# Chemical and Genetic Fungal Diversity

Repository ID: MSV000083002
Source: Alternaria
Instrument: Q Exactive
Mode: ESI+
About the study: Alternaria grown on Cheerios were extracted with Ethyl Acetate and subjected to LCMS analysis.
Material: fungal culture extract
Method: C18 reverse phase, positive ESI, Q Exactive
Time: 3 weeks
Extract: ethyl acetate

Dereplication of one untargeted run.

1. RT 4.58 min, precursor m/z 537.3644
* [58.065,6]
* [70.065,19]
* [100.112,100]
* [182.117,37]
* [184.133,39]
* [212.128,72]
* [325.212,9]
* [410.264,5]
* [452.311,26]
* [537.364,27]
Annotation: Ion C28H49N4O6+, likely [M+H]+ of C28H48N4O6; structure open. Class: Peptidomimetics. (p = 0.93).
Peak assignments: m/z 537.364 C28H49N4O6+ precursor | m/z 452.311 C24H42N3O5+ (loss of C4H7NO) | m/z 410.264 C21H36N3O5+ | m/z 325.212 C17H29N2O4+ | m/z 212.128 C11H18NO3+ | m/z 184.133 C10H18NO2+ | m/z 182.117 C10H16NO2+ | m/z 100.112 C6H14N+ | m/z 70.065 C4H8N+ | m/z 58.065 C3H8N+

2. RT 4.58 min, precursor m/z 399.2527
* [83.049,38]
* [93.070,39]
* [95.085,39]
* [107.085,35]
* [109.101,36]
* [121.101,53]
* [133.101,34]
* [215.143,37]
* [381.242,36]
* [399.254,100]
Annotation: The ion is C25H35O4+. (p = 1.00).
Peak assignments: m/z 399.254 C25H35O4+ precursor | m/z 381.242 C25H33O3+ (loss of H2O) | m/z 215.143 C15H19O+ | m/z 133.101 C10H13+ | m/z 109.101 C8H13+ | m/z 107.085 C8H11+ | m/z 95.085 C7H11+ | m/z 93.070 C7H9+ | m/z 83.049 C5H7O+

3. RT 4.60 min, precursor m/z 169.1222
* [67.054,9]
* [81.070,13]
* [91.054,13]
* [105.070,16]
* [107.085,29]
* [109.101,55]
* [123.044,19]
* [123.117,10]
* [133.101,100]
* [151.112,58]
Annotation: The ion is C10H17O2+. Class: Lactones. (p = 1.00).
Peak assignments: m/z 151.112 C10H15O+ (loss of H2O) | m/z 133.101 C10H13+ (loss of 2 H2O) | m/z 123.117 C9H15+ (loss of CH2O2) | m/z 109.101 C8H13+ (loss of C2H4O2) | m/z 107.085 C8H11+ (loss of C2H6O2) | m/z 105.070 C8H9+ (loss of C2H8O2) | m/z 91.054 C7H7+ (loss of C3H10O2) | m/z 81.070 C6H9+ (loss of C4H8O2) | m/z 67.054 C5H7+

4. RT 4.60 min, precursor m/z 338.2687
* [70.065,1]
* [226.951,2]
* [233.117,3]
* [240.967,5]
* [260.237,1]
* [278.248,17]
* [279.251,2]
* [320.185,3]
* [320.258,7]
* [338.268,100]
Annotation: The ion is C20H36NO3+. (p = 0.99).
Peak assignments: m/z 338.268 C20H36NO3+ precursor | m/z 320.258 C20H34NO2+ (loss of H2O) | m/z 278.248 C18H32NO+ (loss of C2H4O2) | m/z 260.237 C18H30N+ (loss of C2H6O3) | m/z 70.065 C4H8N+

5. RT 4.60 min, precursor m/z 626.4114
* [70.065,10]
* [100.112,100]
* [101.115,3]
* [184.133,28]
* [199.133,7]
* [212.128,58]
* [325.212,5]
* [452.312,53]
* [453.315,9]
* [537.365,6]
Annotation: Ion C31H56N5O8+, likely [M+H]+ of C31H55N5O8; structure open. (p = 0.94).
Peak assignments: m/z 537.365 C28H49N4O6+ (loss of C3H7NO2) | m/z 452.312 C24H42N3O5+ | m/z 325.212 C17H29N2O4+ | m/z 212.128 C11H18NO3+ | m/z 199.133 C11H19O3+ | m/z 184.133 C10H18NO2+ | m/z 100.112 C6H14N+ | m/z 70.065 C4H8N+

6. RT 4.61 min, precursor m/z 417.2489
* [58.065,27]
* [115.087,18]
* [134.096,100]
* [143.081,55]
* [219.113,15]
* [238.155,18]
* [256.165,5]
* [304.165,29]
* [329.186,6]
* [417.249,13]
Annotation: Ion C22H33N4O4+, likely [M+H]+ of C22H32N4O4; structure open. Class: Carboxylic acids and derivatives. (p = 1.00).
Peak assignments: m/z 417.249 C22H33N4O4+ precursor | m/z 329.186 C19H25N2O3+ (loss of C3H8N2O) | m/z 304.165 C16H22N3O3+ | m/z 256.165 C12H22N3O3+ | m/z 238.155 C12H20N3O2+ | m/z 219.113 C12H15N2O2+ | m/z 143.081 C6H11N2O2+ | m/z 134.096 C9H12N+ | m/z 115.087 C5H11N2O+ | m/z 58.065 C3H8N+
Possible structures for C22H32N4O4 [M+H]+ (probability): CC(C)CC1N=C(O)C(C)N(C)C(=O)CN=C(O)C(Cc2ccccc2)N(C)C1=O, p=0.14 | CC(C)CC1NC(=O)C(Cc2ccccc2)N(C)C(=O)CNC(=O)C(C)N(C)C1=O (in silico), p=0.03 | not listed, p=0.83

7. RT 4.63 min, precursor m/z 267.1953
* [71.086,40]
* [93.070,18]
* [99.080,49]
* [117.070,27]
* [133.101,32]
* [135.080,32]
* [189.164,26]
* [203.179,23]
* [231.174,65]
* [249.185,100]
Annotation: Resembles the [M+H]+ spectrum of FA 18:2;O (m/z 297.2424); the precursor differs by -C2H6. Formula C16H26O3, [M+H]+. The link is tentative.
Peak assignments: m/z 249.185 C16H25O2+ (loss of H2O) | m/z 231.174 C16H23O+ (loss of 2 H2O) | m/z 203.179 C15H23+ (loss of CH2O2 + H2O) | m/z 135.080 C9H11O+ | m/z 133.101 C10H13+ | m/z 117.070 C9H9+ | m/z 99.080 C6H11O+ | m/z 93.070 C7H9+

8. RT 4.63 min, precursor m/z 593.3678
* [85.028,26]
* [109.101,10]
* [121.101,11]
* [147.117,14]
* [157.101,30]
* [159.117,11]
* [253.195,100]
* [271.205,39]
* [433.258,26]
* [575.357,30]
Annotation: The ion is C33H53O9+. Class: Steroids and steroid derivatives. (p = 1.00).
Peak assignments: m/z 575.357 C33H51O8+ (loss of H2O) | m/z 433.258 C25H37O6+ | m/z 271.205 C19H27O+ | m/z 253.195 C19H25+ | m/z 159.117 C12H15+ | m/z 157.101 C12H13+ | m/z 147.117 C11H15+ | m/z 109.101 C8H13+ | m/z 85.028 C4H5O2+

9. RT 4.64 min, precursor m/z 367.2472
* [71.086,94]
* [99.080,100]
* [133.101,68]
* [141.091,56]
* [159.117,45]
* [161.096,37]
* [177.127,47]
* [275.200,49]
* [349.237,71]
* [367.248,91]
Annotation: The ion is C21H35O5+. (p = 1.00).
Peak assignments: m/z 367.248 C21H35O5+ precursor | m/z 349.237 C21H33O4+ (loss of H2O) | m/z 275.200 C18H27O2+ (loss of C3H8O3) | m/z 177.127 C12H17O+ | m/z 161.096 C11H13O+ | m/z 159.117 C12H15+ | m/z 141.091 C8H13O2+ | m/z 133.101 C10H13+ | m/z 99.080 C6H11O+ | m/z 71.086 C5H11+

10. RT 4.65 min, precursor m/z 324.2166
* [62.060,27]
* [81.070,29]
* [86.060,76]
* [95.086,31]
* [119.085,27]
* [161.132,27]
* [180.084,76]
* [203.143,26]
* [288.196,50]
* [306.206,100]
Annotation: The ion is C18H30NO4+. (p = 0.99).
Peak assignments: m/z 306.206 C18H28NO3+ (loss of H2O) | m/z 288.196 C18H26NO2+ (loss of 2 H2O) | m/z 203.143 C14H19O+ | m/z 161.132 C12H17+ | m/z 119.085 C9H11+ | m/z 95.086 C7H11+ | m/z 86.060 C4H8NO+ | m/z 81.070 C6H9+ | m/z 62.060 C2H8NO+

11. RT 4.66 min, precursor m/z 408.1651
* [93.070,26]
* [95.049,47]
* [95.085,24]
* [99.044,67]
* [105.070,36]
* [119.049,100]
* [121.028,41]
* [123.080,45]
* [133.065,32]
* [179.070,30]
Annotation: Ion C20H26NO8+, likely [M+NH4]+ of C20H22O8; structure open. (p = 0.97).
Peak assignments: m/z 179.070 C10H11O3+ | m/z 133.065 C9H9O+ | m/z 123.080 C8H11O+ | m/z 121.028 C7H5O2+ | m/z 119.049 C8H7O+ | m/z 105.070 C8H9+ | m/z 99.044 C5H7O2+ | m/z 95.085 C7H11+ | m/z 95.049 C6H7O+ | m/z 93.070 C7H9+

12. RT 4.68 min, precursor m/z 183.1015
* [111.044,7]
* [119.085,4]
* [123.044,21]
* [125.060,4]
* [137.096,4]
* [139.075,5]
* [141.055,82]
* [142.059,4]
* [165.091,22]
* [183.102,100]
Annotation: Level 3: related to the [M+H]+ ion of 2-Methyl-5-(prop-1-en-2-yl)cyclohex-3-enone, C=C(C)C1C=CC(C)C(=O)C1, with +O2 (+31.9898 Da). Formula C10H14O3, [M+H]+. Treat the relationship as a lead only.
Peak assignments: m/z 183.102 C10H15O3+ precursor | m/z 165.091 C10H13O2+ (loss of H2O) | m/z 141.055 C7H9O3+ (loss of C3H6) | m/z 139.075 C8H11O2+ (loss of C2H4O) | m/z 125.060 C7H9O2+ (loss of C3H6O) | m/z 123.044 C7H7O2+ (loss of C3H8O)

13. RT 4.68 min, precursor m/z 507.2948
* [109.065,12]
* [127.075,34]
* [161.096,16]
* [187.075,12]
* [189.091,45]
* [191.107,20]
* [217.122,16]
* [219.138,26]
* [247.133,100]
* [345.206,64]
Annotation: The ion is C28H43O8+. (p = 0.94).
Peak assignments: m/z 345.206 C21H29O4+ | m/z 247.133 C15H19O3+ | m/z 219.138 C14H19O2+ | m/z 217.122 C14H17O2+ | m/z 191.107 C12H15O2+ | m/z 189.091 C12H13O2+ | m/z 187.075 C12H11O2+ | m/z 161.096 C11H13O+ | m/z 127.075 C7H11O2+ | m/z 109.065 C7H9O+

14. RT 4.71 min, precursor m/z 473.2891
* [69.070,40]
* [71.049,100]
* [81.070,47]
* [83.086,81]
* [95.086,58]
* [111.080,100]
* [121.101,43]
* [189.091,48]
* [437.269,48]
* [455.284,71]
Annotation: The ion is C28H41O6+. (p = 0.95).
Peak assignments: m/z 437.269 C28H37O4+ (loss of 2 H2O) | m/z 189.091 C12H13O2+ | m/z 111.080 C7H11O+ | m/z 95.086 C7H11+ | m/z 83.086 C6H11+ | m/z 81.070 C6H9+ | m/z 71.049 C4H7O+ | m/z 69.070 C5H9+

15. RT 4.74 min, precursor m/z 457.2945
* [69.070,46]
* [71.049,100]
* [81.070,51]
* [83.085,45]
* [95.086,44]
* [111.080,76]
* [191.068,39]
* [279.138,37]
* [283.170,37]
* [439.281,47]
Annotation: The ion is C28H41O5+. (p = 0.99).
Peak assignments: m/z 283.170 C19H23O2+ | m/z 111.080 C7H11O+ | m/z 95.086 C7H11+ | m/z 83.085 C6H11+ | m/z 81.070 C6H9+ | m/z 71.049 C4H7O+ | m/z 69.070 C5H9+

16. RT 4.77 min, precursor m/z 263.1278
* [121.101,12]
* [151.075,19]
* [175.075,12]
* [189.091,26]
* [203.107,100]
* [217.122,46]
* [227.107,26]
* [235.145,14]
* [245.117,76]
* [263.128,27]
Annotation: The ion is C15H19O4+. (p = 1.00).
Peak assignments: m/z 263.128 C15H19O4+ precursor | m/z 245.117 C15H17O3+ (loss of H2O) | m/z 227.107 C15H15O2+ (loss of 2 H2O) | m/z 217.122 C14H17O2+ (loss of CH2O2) | m/z 203.107 C13H15O2+ (loss of C2H4O2) | m/z 189.091 C12H13O2+ (loss of C3H6O2) | m/z 175.075 C11H11O2+ (loss of C4H8O2) | m/z 151.075 C9H11O2+
Possible structures for C15H18O4 [M+H]+ (probability): CC(=CCC1=CC(=O)C(C)=C(C)C1=O)CCC(=O)O, p=0.09 | Cc1c(O)cc(C=CC2(C)CCC(=O)O2)c(O)c1C, p=0.08 | not listed, p=0.83

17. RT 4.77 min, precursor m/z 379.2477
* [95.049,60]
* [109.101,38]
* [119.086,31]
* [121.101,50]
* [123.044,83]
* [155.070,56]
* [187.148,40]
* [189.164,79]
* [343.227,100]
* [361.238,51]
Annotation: The ion is C22H35O5+. Class: Prenol lipids. (p = 1.00).
Peak assignments: m/z 361.238 C22H33O4+ (loss of H2O) | m/z 343.227 C22H31O3+ (loss of 2 H2O) | m/z 189.164 C14H21+ | m/z 187.148 C14H19+ | m/z 155.070 C8H11O3+ | m/z 123.044 C7H7O2+ | m/z 119.086 C9H11+ | m/z 109.101 C8H13+ | m/z 95.049 C6H7O+

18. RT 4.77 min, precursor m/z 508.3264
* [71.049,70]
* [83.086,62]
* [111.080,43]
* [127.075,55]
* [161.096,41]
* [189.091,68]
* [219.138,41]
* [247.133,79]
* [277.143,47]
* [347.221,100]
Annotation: Tentative composition C28H46NO7+. (p = 0.88).
Peak assignments: m/z 347.221 C21H31O4+ | m/z 277.143 C16H21O4+ | m/z 247.133 C15H19O3+ | m/z 219.138 C14H19O2+ | m/z 189.091 C12H13O2+ | m/z 161.096 C11H13O+ | m/z 127.075 C7H11O2+ | m/z 111.080 C7H11O+ | m/z 83.086 C6H11+ | m/z 71.049 C4H7O+

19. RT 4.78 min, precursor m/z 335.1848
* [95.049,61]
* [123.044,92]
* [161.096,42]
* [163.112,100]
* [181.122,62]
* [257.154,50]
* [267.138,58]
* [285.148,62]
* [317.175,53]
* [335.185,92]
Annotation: The ion is C19H27O5+. (p = 1.00).
Peak assignments: m/z 335.185 C19H27O5+ precursor | m/z 317.175 C19H25O4+ (loss of H2O) | m/z 285.148 C18H21O3+ (loss of CH6O2) | m/z 267.138 C18H19O2+ (loss of CH8O3) | m/z 257.154 C17H21O2+ (loss of C2H6O3) | m/z 181.122 C11H17O2+ | m/z 163.112 C11H15O+ | m/z 161.096 C11H13O+ | m/z 123.044 C7H7O2+ | m/z 95.049 C6H7O+

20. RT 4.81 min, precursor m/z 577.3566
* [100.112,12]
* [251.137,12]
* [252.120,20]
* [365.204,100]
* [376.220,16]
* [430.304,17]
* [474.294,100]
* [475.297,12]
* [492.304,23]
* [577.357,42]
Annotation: Ion C28H50N4NaO7+, likely [M+Na]+ of C28H50N4O7; structure open. (p = 0.94).
Peak assignments: m/z 577.357 C28H50N4NaO7+ precursor | m/z 492.304 C24H43N3NaO6+ (loss of C4H7NO) | m/z 474.294 C24H41N3NaO5+ | m/z 430.304 C23H41N3NaO3+ | m/z 376.220 C18H31N3NaO4+ | m/z 365.204 C17H30N2NaO5+ | m/z 252.120 C11H19NNaO4+ | m/z 251.137 C11H20N2NaO3+ | m/z 100.112 C6H14N+

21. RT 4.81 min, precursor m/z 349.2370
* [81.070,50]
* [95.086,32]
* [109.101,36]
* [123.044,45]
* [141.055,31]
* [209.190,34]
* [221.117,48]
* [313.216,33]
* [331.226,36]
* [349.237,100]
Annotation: Ion C21H33O4+, likely [M+H]+ of C21H32O4; structure open. (p = 0.81).
Peak assignments: m/z 349.237 C21H33O4+ precursor | m/z 331.226 C21H31O3+ (loss of H2O) | m/z 313.216 C21H29O2+ (loss of 2 H2O) | m/z 221.117 C13H17O3+ | m/z 209.190 C14H25O+ | m/z 141.055 C7H9O3+ | m/z 123.044 C7H7O2+ | m/z 109.101 C8H13+ | m/z 95.086 C7H11+ | m/z 81.070 C6H9+

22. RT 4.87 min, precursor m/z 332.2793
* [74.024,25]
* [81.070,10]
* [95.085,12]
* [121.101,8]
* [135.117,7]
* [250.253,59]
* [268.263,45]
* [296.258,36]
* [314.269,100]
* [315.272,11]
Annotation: Ion C18H38NO4+, likely [M+H]+ of C18H37NO4; structure open. Class: Fatty Acyls. (p = 1.00).
Peak assignments: m/z 314.269 C18H36NO3+ (loss of H2O) | m/z 296.258 C18H34NO2+ (loss of 2 H2O) | m/z 268.263 C17H34NO+ (loss of CH2O2 + H2O) | m/z 250.253 C17H32N+ (loss of CH6O4) | m/z 135.117 C10H15+ | m/z 95.085 C7H11+ | m/z 81.070 C6H9+ | m/z 74.024 C2H4NO2+
Possible structures for C18H37NO4 [M+H]+ (probability): Simplifungin, CCCCCCC(O)CCCCCCCCC(O)C(N)C(=O)O, p=0.10 | CCCCCCCCCCCCCC(O)CC(O)C(N)C(=O)O (in silico), p=0.03 | not listed, p=0.87

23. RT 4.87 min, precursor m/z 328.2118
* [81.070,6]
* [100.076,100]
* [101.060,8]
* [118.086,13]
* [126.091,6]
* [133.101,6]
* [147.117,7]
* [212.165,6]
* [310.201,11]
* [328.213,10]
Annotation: The ion is C17H30NO5+. (p = 0.98).
Peak assignments: m/z 328.213 C17H30NO5+ precursor | m/z 310.201 C17H28NO4+ (loss of H2O) | m/z 212.165 C12H22NO2+ | m/z 147.117 C11H15+ | m/z 133.101 C10H13+ | m/z 126.091 C7H12NO+ | m/z 118.086 C5H12NO2+ | m/z 101.060 C5H9O2+ | m/z 100.076 C5H10NO+ | m/z 81.070 C6H9+

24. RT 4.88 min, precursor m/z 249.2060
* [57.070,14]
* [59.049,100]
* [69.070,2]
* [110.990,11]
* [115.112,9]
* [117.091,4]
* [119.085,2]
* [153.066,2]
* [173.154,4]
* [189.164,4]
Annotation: Ion C13H29O4+, likely [M+H]+ of C13H28O4; structure open. Class: Organooxygen compounds. (p = 0.95).
Peak assignments: m/z 115.112 C7H15O+ | m/z 59.049 C3H7O+ | m/z 57.070 C4H9+

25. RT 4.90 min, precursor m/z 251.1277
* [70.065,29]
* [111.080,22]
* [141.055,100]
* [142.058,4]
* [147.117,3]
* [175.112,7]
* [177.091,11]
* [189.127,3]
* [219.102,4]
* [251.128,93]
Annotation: Ion C14H19O4+; neutral C14H18O4, RDBE 6; structure open.
Peak assignments: m/z 251.128 C14H19O4+ precursor | m/z 177.091 C11H13O2+ (loss of C3H6O2) | m/z 175.112 C12H15O+ (loss of C2H4O3) | m/z 141.055 C7H9O3+ | m/z 111.080 C7H11O+

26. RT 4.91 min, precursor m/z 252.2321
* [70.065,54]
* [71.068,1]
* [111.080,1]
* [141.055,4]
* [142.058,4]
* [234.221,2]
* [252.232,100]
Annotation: The ion is C16H30NO+. (p = 0.98).
Peak assignments: m/z 252.232 C16H30NO+ precursor | m/z 70.065 C4H8N+

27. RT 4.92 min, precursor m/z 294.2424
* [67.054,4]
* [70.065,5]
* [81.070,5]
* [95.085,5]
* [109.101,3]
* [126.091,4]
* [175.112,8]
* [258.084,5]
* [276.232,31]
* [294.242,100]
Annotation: The ion is C18H32NO2+. (p = 1.00).
Peak assignments: m/z 294.242 C18H32NO2+ precursor | m/z 276.232 C18H30NO+ (loss of H2O) | m/z 126.091 C7H12NO+ | m/z 109.101 C8H13+ | m/z 95.085 C7H11+ | m/z 81.070 C6H9+ | m/z 70.065 C4H8N+ | m/z 67.054 C5H7+

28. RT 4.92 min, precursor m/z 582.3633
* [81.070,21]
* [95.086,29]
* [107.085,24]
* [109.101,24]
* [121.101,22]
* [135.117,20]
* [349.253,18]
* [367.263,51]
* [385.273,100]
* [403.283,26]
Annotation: Ion C31H52NO9+, likely [M+NH4]+ of C31H48O9; structure open. (p = 0.94).
Peak assignments: m/z 403.283 C25H39O4+ | m/z 385.273 C25H37O3+ | m/z 135.117 C10H15+ | m/z 109.101 C8H13+ | m/z 107.085 C8H11+ | m/z 95.086 C7H11+ | m/z 81.070 C6H9+

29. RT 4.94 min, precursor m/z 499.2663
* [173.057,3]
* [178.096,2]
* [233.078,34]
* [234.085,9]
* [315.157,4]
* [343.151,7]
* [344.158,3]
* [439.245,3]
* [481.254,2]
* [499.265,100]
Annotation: Ion C27H40NaO7+, likely [M+Na]+ of C27H40O7; structure open. (p = 0.99).
Peak assignments: m/z 499.265 C27H40NaO7+ precursor | m/z 439.245 C25H36NaO5+ (loss of C2H4O2) | m/z 343.151 C18H24NaO5+ | m/z 315.157 C17H24NaO4+ | m/z 234.085 C11H15NaO4+• | m/z 233.078 C11H14NaO4+ | m/z 173.057 C9H10NaO2+
Possible structures for C27H40O7 [M+Na]+ (probability): asnovolin I, COC(=O)CCC1(C)C(C(C)(C)O)CCC(C)C12CC1(C)C(C)=C(C(=O)OC)C(=O)C(C)=C1O2, p=0.13 | not listed, p=0.87

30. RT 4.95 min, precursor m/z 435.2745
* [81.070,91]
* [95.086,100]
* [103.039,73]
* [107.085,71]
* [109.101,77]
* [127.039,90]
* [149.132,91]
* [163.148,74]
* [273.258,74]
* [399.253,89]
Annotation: The ion is C25H39O6+. (p = 0.98).
Peak assignments: m/z 399.253 C25H35O4+ (loss of 2 H2O) | m/z 273.258 C20H33+ | m/z 163.148 C12H19+ | m/z 149.132 C11H17+ | m/z 127.039 C6H7O3+ | m/z 109.101 C8H13+ | m/z 107.085 C8H11+ | m/z 103.039 C4H7O3+ | m/z 95.086 C7H11+ | m/z 81.070 C6H9+

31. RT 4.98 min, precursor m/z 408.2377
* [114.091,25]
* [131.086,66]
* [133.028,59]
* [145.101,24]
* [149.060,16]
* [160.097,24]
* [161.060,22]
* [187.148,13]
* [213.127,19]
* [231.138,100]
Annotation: Ion C22H34NO6+, likely [M+H]+ of C22H33NO6; structure open. Class: Naphthofurans. (p = 0.98).
Peak assignments: m/z 231.138 C15H19O2+ | m/z 213.127 C15H17O+ | m/z 187.148 C14H19+ | m/z 161.060 C10H9O2+ | m/z 160.097 C7H14NO3+ | m/z 149.060 C9H9O2+ | m/z 145.101 C11H13+ | m/z 133.028 C8H5O2+ | m/z 131.086 C10H11+ | m/z 114.091 C6H12NO+
Possible structures for C22H33NO6 [M+H]+ (probability): Berkedrimane B, CC(=O)NC(C(=O)OC1CCC(C)(C)C2CC=C3C(=O)OCC3(O)C12C)C(C)C, p=0.47 | Minioluteumide D, CC(=O)NC(C(=O)OC1CCC(C)(C)C2CC(O)C3=C(COC3=O)C12C)C(C)C, p=0.08 | not listed, p=0.45

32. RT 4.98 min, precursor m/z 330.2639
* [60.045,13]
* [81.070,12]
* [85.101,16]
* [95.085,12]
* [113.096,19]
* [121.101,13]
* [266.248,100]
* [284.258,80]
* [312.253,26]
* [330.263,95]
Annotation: Ion C18H36NO4+, likely [M+H]+ of C18H35NO4; structure open. (p = 0.98).
Peak assignments: m/z 330.263 C18H36NO4+ precursor | m/z 312.253 C18H34NO3+ (loss of H2O) | m/z 284.258 C17H34NO2+ (loss of CH2O2) | m/z 266.248 C17H32NO+ (loss of CH2O2 + H2O) | m/z 113.096 C7H13O+ | m/z 95.085 C7H11+ | m/z 85.101 C6H13+ | m/z 81.070 C6H9+ | m/z 60.045 C2H6NO+
Possible structures for C18H35NO4 [M+H]+ (probability): 2-aminooctadecanedioic acid, NC(CCCCCCCCCCCCCCCC(=O)O)C(=O)O, p=0.19 | not listed, p=0.81

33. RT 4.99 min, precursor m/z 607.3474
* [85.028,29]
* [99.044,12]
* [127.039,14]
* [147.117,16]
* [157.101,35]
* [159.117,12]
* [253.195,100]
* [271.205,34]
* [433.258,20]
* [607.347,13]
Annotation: The ion is C33H51O10+. (p = 1.00).
Peak assignments: m/z 607.347 C33H51O10+ precursor | m/z 433.258 C25H37O6+ | m/z 271.205 C19H27O+ | m/z 253.195 C19H25+ | m/z 159.117 C12H15+ | m/z 157.101 C12H13+ | m/z 147.117 C11H15+ | m/z 127.039 C6H7O3+ | m/z 99.044 C5H7O2+ | m/z 85.028 C4H5O2+

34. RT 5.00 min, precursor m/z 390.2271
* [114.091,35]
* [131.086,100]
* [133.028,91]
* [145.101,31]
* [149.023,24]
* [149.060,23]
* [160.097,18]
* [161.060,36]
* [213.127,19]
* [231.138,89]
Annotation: The ion is C22H32NO5+. Class: Naphthofurans. (p = 1.00).
Peak assignments: m/z 231.138 C15H19O2+ | m/z 213.127 C15H17O+ | m/z 161.060 C10H9O2+ | m/z 160.097 C7H14NO3+ | m/z 149.060 C9H9O2+ | m/z 149.023 C8H5O3+ | m/z 145.101 C11H13+ | m/z 133.028 C8H5O2+ | m/z 131.086 C10H11+ | m/z 114.091 C6H12NO+

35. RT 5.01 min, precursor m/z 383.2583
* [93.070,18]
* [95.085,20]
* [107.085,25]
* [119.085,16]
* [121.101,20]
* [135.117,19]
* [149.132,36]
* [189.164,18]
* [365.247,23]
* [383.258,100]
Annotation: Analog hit: terpestacin | CC1=CCC2(C)C(=O)C(O)=C(C(C)CO)C2CC=C(C)C(O)CCC(C)=CCC1 | [M+H-H2O]+ | delta -2.0157 | -H2. That gives C25H35O3+. Treat the relationship as a lead only.
Peak assignments: m/z 383.258 C25H35O3+ precursor | m/z 365.247 C25H33O2+ (loss of H2O) | m/z 189.164 C14H21+ | m/z 149.132 C11H17+ | m/z 135.117 C10H15+ | m/z 119.085 C9H11+ | m/z 107.085 C8H11+ | m/z 95.085 C7H11+ | m/z 93.070 C7H9+

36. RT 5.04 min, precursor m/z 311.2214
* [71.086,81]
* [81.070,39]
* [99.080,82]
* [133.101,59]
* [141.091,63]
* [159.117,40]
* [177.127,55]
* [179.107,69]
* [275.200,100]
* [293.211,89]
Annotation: The ion is C18H31O4+. (p = 1.00).
Peak assignments: m/z 293.211 C18H29O3+ (loss of H2O) | m/z 275.200 C18H27O2+ (loss of 2 H2O) | m/z 179.107 C11H15O2+ | m/z 177.127 C12H17O+ | m/z 159.117 C12H15+ | m/z 141.091 C8H13O2+ | m/z 133.101 C10H13+ | m/z 99.080 C6H11O+ | m/z 81.070 C6H9+ | m/z 71.086 C5H11+

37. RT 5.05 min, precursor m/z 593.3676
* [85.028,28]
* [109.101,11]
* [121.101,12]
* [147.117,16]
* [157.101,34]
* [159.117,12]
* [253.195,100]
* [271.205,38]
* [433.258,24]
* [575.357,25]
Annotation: The ion is C33H53O9+. Class: Steroids and steroid derivatives. (p = 1.00).
Peak assignments: m/z 575.357 C33H51O8+ (loss of H2O) | m/z 433.258 C25H37O6+ | m/z 271.205 C19H27O+ | m/z 253.195 C19H25+ | m/z 159.117 C12H15+ | m/z 157.101 C12H13+ | m/z 147.117 C11H15+ | m/z 109.101 C8H13+ | m/z 85.028 C4H5O2+

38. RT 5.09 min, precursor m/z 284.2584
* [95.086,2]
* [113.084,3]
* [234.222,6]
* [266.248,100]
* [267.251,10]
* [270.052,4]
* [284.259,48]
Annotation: Ion C17H34NO2+, likely [M+H]+ of C17H33NO2; structure open. (p = 0.94).
Peak assignments: m/z 284.259 C17H34NO2+ precursor | m/z 266.248 C17H32NO+ (loss of H2O) | m/z 234.222 C16H28N+ (loss of CH6O2)
